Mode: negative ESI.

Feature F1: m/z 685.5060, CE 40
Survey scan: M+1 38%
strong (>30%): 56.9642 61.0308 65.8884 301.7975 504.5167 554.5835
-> Unassigned. Eluted at 384 s.

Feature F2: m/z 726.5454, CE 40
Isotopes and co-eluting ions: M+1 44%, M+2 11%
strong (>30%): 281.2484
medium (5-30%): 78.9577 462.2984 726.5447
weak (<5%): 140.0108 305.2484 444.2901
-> Lipid PE O-36:3 (C41H78NO7P, [M-H]-); chains and positions are not fixed. Eluted at 384 s.

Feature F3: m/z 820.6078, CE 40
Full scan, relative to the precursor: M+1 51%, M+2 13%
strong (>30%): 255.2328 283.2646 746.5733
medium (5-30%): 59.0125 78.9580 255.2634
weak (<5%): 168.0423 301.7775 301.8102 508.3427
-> Fragment formulas: 283.2646 C18H35O2-, 255.2328 C16H31O2-, 78.9580 O3P-. Head-group and chain ions give phosphatidylcholine: PC 16:0_18:0, C42H84NO8P, [M+CH3COO]-. Branching and the place of the chain on the backbone are not determined. Eluted at 385 s.

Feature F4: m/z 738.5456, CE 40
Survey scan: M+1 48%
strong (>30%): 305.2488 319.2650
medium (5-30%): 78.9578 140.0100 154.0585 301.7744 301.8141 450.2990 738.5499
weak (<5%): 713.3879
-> Peaks explained: 450.2990 C22H45NO6P-, 305.2488 C20H33O2-. Likely formula C42H78NO7P ([M-H]-, ion C42H77NO7P-). Likely class: Glycerophospholipids. Eluted at 386 s.

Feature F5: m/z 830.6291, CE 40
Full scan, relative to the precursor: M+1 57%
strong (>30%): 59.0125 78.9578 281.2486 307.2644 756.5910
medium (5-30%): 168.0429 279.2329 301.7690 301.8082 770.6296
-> Likely formula C44H86NO7P ([M+CH3COO]-, ion C46H89NO9P-). Likely class: Glycerophospholipids. Eluted at 384 s.

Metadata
Sample origin: Homo sapiens; Rickettsia parkeri
Acquired on: Thermo Q Exactive HF hybrid Orbitrap
Preparation in this study: Cells washed in PBS, scraped, extracted in ice-cold methanol with internal lipid standards; HILIC metabolomics and lipidomics on Q Exactive HF, positive and negative mode separately, full MS-ddMS2.
Treatment: Rickettsia parkeri infection
Material: A549 cells
Time: 4 days
Strain: A549
Project: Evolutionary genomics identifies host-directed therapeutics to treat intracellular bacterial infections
